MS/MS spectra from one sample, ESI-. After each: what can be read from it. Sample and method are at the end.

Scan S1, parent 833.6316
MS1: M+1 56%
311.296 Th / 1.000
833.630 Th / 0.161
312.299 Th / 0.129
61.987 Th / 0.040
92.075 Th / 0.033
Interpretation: Lipid: PG 20:0_20:0 (C46H91O10P, [M-H]-). Branching and the place of the chain on the backbone are not determined. Observed at 11.9 min. Energy setting: 24.
Assigned peaks: 833.630 C46H90O10P- (precursor) | 311.296 C20H39O2-

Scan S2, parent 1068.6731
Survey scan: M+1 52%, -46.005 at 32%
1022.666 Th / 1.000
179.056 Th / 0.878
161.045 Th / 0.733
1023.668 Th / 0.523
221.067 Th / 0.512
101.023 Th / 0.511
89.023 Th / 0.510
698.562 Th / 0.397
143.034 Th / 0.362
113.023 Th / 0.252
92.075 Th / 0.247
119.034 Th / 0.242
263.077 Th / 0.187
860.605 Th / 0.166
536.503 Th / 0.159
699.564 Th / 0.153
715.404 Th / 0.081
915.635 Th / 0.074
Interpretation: Ion formula C53H98NO20-; adduct and structure open. Likely class: Sphingolipids. (p = 0.97). Observed at 12.0 min. Energy setting: 24.
Assigned peaks: 1022.666 C52H96NO18- loss of CH2O2 | 860.605 C50H84O11-• | 263.077 C10H15O8- | 221.067 C8H13O7- | 179.056 C6H11O6- | 161.045 C6H9O5-

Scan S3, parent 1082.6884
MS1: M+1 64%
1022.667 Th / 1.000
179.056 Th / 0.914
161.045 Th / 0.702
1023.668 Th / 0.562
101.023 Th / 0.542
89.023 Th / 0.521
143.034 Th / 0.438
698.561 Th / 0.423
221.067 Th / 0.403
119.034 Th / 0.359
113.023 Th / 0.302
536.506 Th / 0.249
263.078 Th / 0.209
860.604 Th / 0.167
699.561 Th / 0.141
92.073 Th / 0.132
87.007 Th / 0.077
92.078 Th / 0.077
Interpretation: Likely formula C52H97NO18 ([M+CH3COO]-, ion C54H100NO20-). (p = 0.93). Observed at 12.0 min. Energy setting: 24.
Chance of each structure for C52H97NO18 [M+CH3COO]-: CCCCCCCCCCCCCC=CC(O)C(COC1OC(CO)C(OC2OC(CO)C(OC3OC(CO)C(O)C(O)C3O)C(O)C2O)C(O)C1O)NC(=O)CCCCCCCCCCCCCCC (0.05) | iGb3Cer d18:0/16:1, CCCCCCC=CCCCCCCCC(=O)NC(COC1OC(CO)C(OC2OC(CO)C(O)C(OC3OC(CO)C(O)C(O)C3O)C2O)C(O)C1O)C(O)CCCCCCCCCCCCCCC (0.05) | not listed (0.90)
Assigned peaks: 1022.667 C52H96NO18- loss of C2H4O2 | 698.561 C40H76NO8- | 263.078 C10H15O8- | 221.067 C8H13O7- | 179.056 C6H11O6- | 161.045 C6H9O5- | 92.073 C3H10NO2-

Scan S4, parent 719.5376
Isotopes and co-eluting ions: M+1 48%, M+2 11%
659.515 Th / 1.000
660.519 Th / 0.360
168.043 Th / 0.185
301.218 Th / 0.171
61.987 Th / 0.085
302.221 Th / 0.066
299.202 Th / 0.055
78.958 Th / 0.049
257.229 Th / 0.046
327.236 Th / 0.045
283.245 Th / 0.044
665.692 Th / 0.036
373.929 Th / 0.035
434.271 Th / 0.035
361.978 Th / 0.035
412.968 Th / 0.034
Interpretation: SM 32:1;O2, C37H75N2O6P, [M+HCOO]-; sphingomyelin by its class-specific fragments. Observed at 12.0 min. Energy setting: 24.
Assigned peaks: 659.515 C36H72N2O6P- loss of C2H4O2 | 301.218 C20H29O2- | 299.202 C20H27O2- | 283.245 C21H31- | 168.043 C4H11NO4P-

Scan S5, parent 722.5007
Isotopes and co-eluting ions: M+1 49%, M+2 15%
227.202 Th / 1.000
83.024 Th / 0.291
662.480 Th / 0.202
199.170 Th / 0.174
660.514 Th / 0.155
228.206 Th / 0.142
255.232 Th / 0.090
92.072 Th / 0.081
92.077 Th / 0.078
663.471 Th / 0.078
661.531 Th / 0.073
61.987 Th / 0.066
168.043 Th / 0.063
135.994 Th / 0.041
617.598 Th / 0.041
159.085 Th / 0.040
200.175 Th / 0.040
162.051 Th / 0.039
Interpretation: [M+HCOO]- of PC 14:0_14:0, C36H72NO8P (rule-based lipid annotation). Observed at 12.0 min. Energy setting: 24.
Assigned peaks: 227.202 C14H27O2- | 199.170 C12H23O2- | 168.043 C4H11NO4P- | 92.072 C3H10NO2-

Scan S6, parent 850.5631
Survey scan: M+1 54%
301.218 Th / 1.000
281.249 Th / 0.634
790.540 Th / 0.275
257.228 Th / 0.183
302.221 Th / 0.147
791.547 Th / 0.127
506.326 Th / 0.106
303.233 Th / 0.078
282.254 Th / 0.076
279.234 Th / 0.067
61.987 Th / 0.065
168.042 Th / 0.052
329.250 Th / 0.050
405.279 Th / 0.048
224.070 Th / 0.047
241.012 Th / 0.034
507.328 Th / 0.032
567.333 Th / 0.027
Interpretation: Head-group and chain ions give phosphatidylcholine: PC 18:1_20:5, C46H80NO8P, [M+HCOO]-. Chain lengths come from the fragments; sn-positions and double-bond positions are open. Observed at 12.0 min. Energy setting: 24.
Assigned peaks: 791.547 C45H78NO8P-• | 790.540 C45H77NO8P- loss of C2H4O2 | 506.326 C25H49NO7P- | 405.279 C21H42O5P- | 329.250 C22H33O2- | 303.233 C20H31O2- | 301.218 C20H29O2- | 281.249 C18H33O2- | 279.234 C18H31O2- | 257.228 C19H29- | 224.070 C7H15NO5P-

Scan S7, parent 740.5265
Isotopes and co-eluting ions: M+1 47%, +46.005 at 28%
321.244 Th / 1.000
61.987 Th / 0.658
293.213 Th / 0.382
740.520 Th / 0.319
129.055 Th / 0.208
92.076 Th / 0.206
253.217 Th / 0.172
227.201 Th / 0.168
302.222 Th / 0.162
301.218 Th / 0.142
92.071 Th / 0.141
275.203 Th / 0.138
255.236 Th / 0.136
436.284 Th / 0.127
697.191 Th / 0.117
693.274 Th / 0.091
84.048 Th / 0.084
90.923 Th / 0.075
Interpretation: Ion formula C41H75NO8P-; adduct and structure open. Likely class: Glycerophospholipids. (p = 0.94). Observed at 12.1 min. Energy setting: 24.
Assigned peaks: 740.520 C41H75NO8P- (precursor) | 436.284 C21H43NO6P- | 321.244 C20H33O3- | 301.218 C20H29O2- | 293.213 C18H29O3- | 275.203 C18H27O2- | 253.217 C16H29O2- | 227.201 C14H27O2- | 92.071 C3H10NO2-

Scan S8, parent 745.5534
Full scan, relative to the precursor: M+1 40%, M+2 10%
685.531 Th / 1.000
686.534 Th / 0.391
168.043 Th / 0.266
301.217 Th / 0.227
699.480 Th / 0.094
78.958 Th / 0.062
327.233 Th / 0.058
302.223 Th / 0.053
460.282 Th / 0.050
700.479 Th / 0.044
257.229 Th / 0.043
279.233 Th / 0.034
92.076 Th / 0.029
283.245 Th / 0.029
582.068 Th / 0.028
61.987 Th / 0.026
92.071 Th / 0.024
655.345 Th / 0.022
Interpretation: Level 3: SM 34:2;O2 | C39H77N2O6P | [M+HCOO]-. Only the total of carbons and double bonds is known. Observed at 12.1 min. Energy setting: 24.
Assigned peaks: 685.531 C38H74N2O6P- loss of C2H4O2 | 327.233 C22H31O2- | 301.217 C20H29O2- | 257.229 C19H29- | 168.043 C4H11NO4P-

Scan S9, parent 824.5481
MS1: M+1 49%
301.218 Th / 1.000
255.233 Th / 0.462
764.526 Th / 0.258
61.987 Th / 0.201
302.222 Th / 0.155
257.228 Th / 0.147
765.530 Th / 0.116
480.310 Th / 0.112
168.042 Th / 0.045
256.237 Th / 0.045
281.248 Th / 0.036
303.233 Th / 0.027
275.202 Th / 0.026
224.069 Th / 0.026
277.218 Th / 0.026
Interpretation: phosphatidylcholine; PC 16:0_20:5; C44H78NO8P; [M+HCOO]-. Chain lengths come from the fragments; sn-positions and double-bond positions are open. Observed at 12.1 min. Energy setting: 24.
Assigned peaks: 764.526 C43H75NO8P- loss of C2H4O2 | 480.310 C23H47NO7P- | 301.218 C20H29O2- | 257.228 C19H29- | 255.233 C16H31O2- | 168.042 C4H11NO4P-

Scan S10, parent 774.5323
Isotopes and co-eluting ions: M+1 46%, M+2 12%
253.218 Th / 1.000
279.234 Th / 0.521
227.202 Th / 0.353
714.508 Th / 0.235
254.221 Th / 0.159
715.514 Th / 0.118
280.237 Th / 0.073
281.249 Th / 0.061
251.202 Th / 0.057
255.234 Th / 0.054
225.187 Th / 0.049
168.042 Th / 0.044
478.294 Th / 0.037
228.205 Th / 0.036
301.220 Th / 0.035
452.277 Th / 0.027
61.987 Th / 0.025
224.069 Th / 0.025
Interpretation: Lipid: PC 32:2 (C40H76NO8P, [M+HCOO]-). Observed at 12.1 min. Energy setting: 24.
Assigned peaks: 714.508 C39H73NO8P- loss of C2H4O2 | 281.249 C18H33O2- | 279.234 C18H31O2- | 255.234 C16H31O2- | 253.218 C16H29O2- | 251.202 C16H27O2- | 227.202 C14H27O2- | 225.187 C14H25O2-

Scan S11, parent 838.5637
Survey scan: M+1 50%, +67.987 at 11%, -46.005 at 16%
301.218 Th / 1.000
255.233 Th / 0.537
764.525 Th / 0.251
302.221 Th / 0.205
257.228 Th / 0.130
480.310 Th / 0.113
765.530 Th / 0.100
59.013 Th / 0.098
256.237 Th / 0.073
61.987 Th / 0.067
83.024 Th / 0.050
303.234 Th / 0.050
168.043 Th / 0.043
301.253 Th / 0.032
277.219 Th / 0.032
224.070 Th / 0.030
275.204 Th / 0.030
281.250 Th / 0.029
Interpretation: Head-group and chain ions give phosphatidylcholine: PC 16:0_20:5, C44H78NO8P, [M+CH3COO]-. Chain lengths come from the fragments; sn-positions and double-bond positions are open. Observed at 12.1 min. Energy setting: 24.
Assigned peaks: 764.525 C43H75NO8P- loss of C3H6O2 | 480.310 C23H47NO7P- | 303.234 C20H31O2- | 301.218 C20H29O2- | 257.228 C19H29- | 255.233 C16H31O2- | 168.043 C4H11NO4P-

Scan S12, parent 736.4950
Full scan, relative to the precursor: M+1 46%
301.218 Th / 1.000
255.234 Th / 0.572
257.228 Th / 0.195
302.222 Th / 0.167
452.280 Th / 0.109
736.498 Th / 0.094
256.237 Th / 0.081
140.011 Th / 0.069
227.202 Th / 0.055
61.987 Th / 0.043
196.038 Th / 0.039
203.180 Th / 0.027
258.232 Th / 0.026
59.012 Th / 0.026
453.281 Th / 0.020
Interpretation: [M-H]- of PE 16:0_20:5, C41H72NO8P (rule-based lipid annotation). Chain lengths come from the fragments; sn-positions and double-bond positions are open. Observed at 12.1 min. Energy setting: 24.
Assigned peaks: 736.498 C41H71NO8P- (precursor) | 452.280 C21H43NO7P- | 301.218 C20H29O2- | 257.228 C19H29- | 255.234 C16H31O2- | 227.202 C14H27O2-

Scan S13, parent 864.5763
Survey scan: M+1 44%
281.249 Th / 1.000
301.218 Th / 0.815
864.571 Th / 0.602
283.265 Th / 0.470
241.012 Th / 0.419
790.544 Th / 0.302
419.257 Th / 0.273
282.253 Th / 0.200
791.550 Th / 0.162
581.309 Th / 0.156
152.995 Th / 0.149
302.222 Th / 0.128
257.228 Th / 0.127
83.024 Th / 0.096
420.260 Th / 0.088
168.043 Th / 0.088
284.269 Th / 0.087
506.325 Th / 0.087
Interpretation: phosphatidylcholine; PC 18:1_20:5; C46H80NO8P; [M+CH3COO]-. Observed at 12.2 min. Energy setting: 24.
Assigned peaks: 864.571 C48H83NO10P- (precursor) | 791.550 C45H78NO8P-• | 506.325 C25H49NO7P- | 419.257 C21H40O6P- | 301.218 C20H29O2- | 283.265 C18H35O2- | 281.249 C18H33O2- | 257.228 C19H29- | 241.012 C6H10O8P- | 168.043 C4H11NO4P- | 152.995 C3H6O5P-

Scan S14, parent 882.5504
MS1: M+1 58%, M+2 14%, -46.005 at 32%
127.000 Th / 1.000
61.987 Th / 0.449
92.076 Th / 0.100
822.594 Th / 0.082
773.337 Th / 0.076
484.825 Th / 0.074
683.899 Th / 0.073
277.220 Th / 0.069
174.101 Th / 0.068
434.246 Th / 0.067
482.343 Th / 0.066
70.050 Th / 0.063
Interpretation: Not annotated. Observed at 12.2 min. Energy setting: 24.

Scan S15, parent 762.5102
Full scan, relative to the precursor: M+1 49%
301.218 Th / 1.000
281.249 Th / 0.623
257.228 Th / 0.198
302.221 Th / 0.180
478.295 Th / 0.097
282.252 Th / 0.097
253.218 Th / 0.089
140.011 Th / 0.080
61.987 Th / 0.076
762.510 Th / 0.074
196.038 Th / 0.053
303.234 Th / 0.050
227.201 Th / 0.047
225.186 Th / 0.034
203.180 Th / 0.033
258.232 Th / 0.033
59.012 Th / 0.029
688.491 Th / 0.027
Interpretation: [M-H]- of PE 18:1_20:5, C43H74NO8P (rule-based lipid annotation). Observed at 12.2 min. Energy setting: 24.
Assigned peaks: 762.510 C43H73NO8P- (precursor) | 478.295 C23H45NO7P- | 303.234 C20H31O2- | 301.218 C20H29O2- | 281.249 C18H33O2- | 257.228 C19H29- | 253.218 C16H29O2- | 227.201 C14H27O2- | 196.038 C5H11NO5P-

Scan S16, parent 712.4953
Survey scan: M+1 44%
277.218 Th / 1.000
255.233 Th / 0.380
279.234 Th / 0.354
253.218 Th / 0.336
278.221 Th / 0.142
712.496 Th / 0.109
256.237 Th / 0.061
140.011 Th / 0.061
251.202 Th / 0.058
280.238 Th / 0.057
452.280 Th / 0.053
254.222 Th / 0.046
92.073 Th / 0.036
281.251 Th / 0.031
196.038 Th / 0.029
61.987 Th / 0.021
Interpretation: [M-H]- of PE 34:3, C39H72NO8P (rule-based lipid annotation). Observed at 12.3 min. Energy setting: 24.
Assigned peaks: 712.496 C39H71NO8P- (precursor) | 452.280 C21H43NO7P- | 279.234 C18H31O2- | 277.218 C18H29O2- | 255.233 C16H31O2- | 253.218 C16H29O2- | 251.202 C16H27O2-

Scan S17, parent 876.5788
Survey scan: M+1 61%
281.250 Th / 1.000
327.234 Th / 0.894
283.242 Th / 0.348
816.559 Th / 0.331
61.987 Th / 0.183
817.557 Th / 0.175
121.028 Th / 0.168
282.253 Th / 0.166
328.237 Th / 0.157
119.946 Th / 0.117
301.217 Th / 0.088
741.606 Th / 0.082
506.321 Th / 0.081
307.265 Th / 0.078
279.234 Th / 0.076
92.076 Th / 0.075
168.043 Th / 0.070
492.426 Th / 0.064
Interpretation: [M+HCOO]- of PC 18:1_22:6, C48H82NO8P (rule-based lipid annotation). Double-bond positions are not determined. Observed at 12.3 min. Energy setting: 24.
Assigned peaks: 816.559 C47H79NO8P- loss of C2H4O2 | 741.606 C47H81O6- loss of C2H2NO4P | 327.234 C22H31O2- | 307.265 C20H35O2- | 301.217 C20H29O2- | 281.250 C18H33O2- | 279.234 C18H31O2- | 168.043 C4H11NO4P-

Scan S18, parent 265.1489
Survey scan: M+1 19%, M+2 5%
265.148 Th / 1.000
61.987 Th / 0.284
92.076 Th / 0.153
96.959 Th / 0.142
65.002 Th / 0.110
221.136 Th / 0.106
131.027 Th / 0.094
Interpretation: No confident match or formula. Observed at 12.3 min. Energy setting: 24.

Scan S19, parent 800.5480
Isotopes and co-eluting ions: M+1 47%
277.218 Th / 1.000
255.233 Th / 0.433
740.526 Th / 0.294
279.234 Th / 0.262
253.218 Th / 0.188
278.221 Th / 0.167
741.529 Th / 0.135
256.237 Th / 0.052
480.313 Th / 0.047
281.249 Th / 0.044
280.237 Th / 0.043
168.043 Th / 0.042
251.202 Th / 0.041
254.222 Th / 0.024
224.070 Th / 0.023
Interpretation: PC 34:3, C42H78NO8P, [M+HCOO]-; phosphatidylcholine by its class-specific fragments. Only the total of carbons and double bonds is known. Observed at 12.3 min. Energy setting: 24.
Assigned peaks: 740.526 C41H75NO8P- loss of C2H4O2 | 281.249 C18H33O2- | 279.234 C18H31O2- | 277.218 C18H29O2- | 255.233 C16H31O2- | 253.218 C16H29O2- | 251.202 C16H27O2- | 168.043 C4H11NO4P-

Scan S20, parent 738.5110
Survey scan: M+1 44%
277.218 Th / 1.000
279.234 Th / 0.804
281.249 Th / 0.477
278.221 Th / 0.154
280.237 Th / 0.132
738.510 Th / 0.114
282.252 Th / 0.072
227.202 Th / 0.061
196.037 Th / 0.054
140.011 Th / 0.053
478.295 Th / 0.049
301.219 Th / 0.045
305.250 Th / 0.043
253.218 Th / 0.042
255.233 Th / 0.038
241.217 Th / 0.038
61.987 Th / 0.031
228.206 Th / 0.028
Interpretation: Lipid: PE 36:4 (C41H74NO8P, [M-H]-). Observed at 12.3 min. Energy setting: 24.
Assigned peaks: 738.510 C41H73NO8P- (precursor) | 478.295 C23H45NO7P- | 305.250 C20H33O2- | 281.249 C18H33O2- | 279.234 C18H31O2- | 277.218 C18H29O2- | 253.218 C16H29O2- | 227.202 C14H27O2- | 196.037 C5H11NO5P-

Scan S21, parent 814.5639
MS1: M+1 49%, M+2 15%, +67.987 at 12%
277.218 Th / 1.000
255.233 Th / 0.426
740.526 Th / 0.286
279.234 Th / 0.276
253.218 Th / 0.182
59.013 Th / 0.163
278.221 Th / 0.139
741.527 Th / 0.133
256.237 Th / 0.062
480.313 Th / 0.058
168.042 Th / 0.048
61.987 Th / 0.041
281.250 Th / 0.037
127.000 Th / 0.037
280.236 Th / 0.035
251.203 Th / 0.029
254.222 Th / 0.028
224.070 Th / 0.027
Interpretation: Lipid: PC 34:3 (C42H78NO8P, [M+CH3COO]-). Observed at 12.3 min. Energy setting: 24.
Assigned peaks: 740.526 C41H75NO8P- loss of C3H6O2 | 279.234 C18H31O2- | 277.218 C18H29O2- | 255.233 C16H31O2- | 253.218 C16H29O2-

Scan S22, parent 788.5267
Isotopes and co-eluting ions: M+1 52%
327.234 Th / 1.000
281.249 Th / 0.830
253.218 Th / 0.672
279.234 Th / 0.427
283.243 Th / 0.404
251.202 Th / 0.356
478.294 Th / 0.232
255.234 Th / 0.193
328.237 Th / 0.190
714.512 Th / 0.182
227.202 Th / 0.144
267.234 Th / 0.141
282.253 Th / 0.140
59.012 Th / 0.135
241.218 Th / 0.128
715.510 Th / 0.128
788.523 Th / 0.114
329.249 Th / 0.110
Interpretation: phosphatidylethanolamine; PE 18:1_22:6; C45H76NO8P; [M-H]-. Observed at 12.3 min. Energy setting: 24.
Assigned peaks: 788.523 C45H75NO8P- (precursor) | 715.510 C43H72O6P- loss of C2H3NO2 | 478.294 C23H45NO7P- | 329.249 C22H33O2- | 327.234 C22H31O2- | 283.243 C21H31- | 281.249 C18H33O2- | 279.234 C18H31O2- | 267.234 C17H31O2- | 255.234 C16H31O2- | 253.218 C16H29O2- | 251.202 C16H27O2- | 241.218 C15H29O2- | 227.202 C14H27O2-

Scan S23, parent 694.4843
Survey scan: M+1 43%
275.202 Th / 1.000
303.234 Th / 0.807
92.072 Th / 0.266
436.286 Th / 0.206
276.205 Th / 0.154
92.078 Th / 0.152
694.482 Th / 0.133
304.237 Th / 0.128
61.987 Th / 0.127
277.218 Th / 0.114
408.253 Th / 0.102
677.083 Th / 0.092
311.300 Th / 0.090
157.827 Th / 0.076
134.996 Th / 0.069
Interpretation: Ion formula C39H69NO7P-; adduct and structure open. (p = 0.99). Observed at 12.4 min. Energy setting: 24.
Assigned peaks: 694.482 C39H69NO7P- (precursor) | 408.253 C19H39NO6P- | 303.234 C20H31O2- | 277.218 C18H29O2- | 275.202 C18H27O2- | 92.072 C3H10NO2-

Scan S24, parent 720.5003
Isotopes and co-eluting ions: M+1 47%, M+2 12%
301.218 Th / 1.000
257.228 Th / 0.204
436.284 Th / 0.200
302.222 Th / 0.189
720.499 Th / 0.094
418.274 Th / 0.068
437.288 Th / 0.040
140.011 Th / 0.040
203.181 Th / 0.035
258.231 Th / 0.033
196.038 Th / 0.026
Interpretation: Level 3: C41H72NO7P | [M-H]- | PE O-36:6 or isomer. Sum composition; the individual chains are not resolved. Observed at 12.5 min. Energy setting: 24.
Assigned peaks: 720.499 C41H71NO7P- (precursor) | 436.284 C21H43NO6P- | 418.274 C21H41NO5P- | 301.218 C20H29O2- | 257.228 C19H29-

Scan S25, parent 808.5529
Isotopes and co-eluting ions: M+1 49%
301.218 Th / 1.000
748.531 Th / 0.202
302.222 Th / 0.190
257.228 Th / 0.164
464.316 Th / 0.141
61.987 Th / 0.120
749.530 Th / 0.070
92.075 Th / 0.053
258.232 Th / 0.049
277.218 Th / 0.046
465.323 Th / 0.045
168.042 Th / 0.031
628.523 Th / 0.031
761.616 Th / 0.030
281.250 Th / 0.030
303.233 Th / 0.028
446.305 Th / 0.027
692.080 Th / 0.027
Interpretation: Ion formula C45H79NO9P-; adduct and structure open. (p = 0.99). Observed at 12.5 min. Energy setting: 24.
Assigned peaks: 748.531 C43H75NO7P- loss of C2H4O2 | 465.323 C27H45O6- | 464.316 C23H47NO6P- | 301.218 C20H29O2- | 277.218 C18H29O2- | 257.228 C19H29-

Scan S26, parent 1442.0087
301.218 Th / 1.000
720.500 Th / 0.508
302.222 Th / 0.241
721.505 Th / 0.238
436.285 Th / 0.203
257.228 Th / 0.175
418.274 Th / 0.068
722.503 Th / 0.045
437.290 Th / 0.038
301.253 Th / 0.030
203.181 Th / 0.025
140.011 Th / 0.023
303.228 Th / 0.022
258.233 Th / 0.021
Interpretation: Ion formula C82H143N2O14P2-; adduct and structure open. This ion alone may not settle the call. (p = 0.98). Observed at 12.5 min. Energy setting: 24.
Assigned peaks: 436.285 C21H43NO6P- | 418.274 C21H41NO5P- | 257.228 C19H29-

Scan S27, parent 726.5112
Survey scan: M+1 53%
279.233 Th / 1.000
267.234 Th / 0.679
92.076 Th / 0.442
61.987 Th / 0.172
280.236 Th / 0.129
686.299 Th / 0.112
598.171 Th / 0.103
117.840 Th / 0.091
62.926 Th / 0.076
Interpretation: Ion formula C40H73NO8P-; adduct and structure open. (p = 1.00). Observed at 12.5 min. Energy setting: 24.
Assigned peaks: 279.233 C18H31O2- | 267.234 C17H31O2-

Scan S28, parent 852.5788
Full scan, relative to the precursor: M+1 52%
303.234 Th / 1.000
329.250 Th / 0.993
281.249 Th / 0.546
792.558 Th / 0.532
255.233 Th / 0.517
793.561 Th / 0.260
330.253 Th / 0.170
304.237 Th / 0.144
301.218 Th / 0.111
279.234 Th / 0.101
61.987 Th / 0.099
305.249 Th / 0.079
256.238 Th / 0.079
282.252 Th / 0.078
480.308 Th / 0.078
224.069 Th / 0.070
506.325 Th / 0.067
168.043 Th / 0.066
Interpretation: [M+HCOO]- of PC 38:5, C46H82NO8P (rule-based lipid annotation). Observed at 12.6 min. Energy setting: 24.
Assigned peaks: 792.558 C45H79NO8P- loss of C2H4O2 | 506.325 C25H49NO7P- | 329.250 C22H33O2- | 305.249 C20H33O2- | 303.234 C20H31O2- | 301.218 C20H29O2- | 281.249 C18H33O2- | 279.234 C18H31O2- | 255.233 C16H31O2- | 168.043 C4H11NO4P-

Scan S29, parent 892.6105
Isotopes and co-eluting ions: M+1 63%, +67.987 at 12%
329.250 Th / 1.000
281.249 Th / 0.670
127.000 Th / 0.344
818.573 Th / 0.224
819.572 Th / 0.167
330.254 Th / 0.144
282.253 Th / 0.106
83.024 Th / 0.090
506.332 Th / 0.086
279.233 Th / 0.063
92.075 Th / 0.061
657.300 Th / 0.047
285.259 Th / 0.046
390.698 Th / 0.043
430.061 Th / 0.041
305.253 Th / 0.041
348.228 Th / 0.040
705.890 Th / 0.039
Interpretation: Level 3: PC 18:1_22:5 | C48H84NO8P | [M+CH3COO]-. Observed at 12.6 min. Energy setting: 24.
Assigned peaks: 818.573 C47H81NO8P- loss of C3H6O2 | 329.250 C22H33O2- | 285.259 C21H33- | 281.249 C18H33O2- | 279.233 C18H31O2-

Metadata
Organism or sample type: Homo sapiens
Instrument: Thermo Q Exactive Orbitrap
Preparation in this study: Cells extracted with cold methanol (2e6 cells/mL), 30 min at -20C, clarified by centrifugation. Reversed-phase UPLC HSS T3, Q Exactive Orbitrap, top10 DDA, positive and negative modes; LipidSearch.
Material: cultured cells
Strain: THP1
Genotype: IFITM3 overexpression
Sample metadata: chromatography: Reversed phase; ACQUITY UPLC HSS T3 (150 x 2.1mm,1.8um); group: THP1 Oe-IFITM3
Project: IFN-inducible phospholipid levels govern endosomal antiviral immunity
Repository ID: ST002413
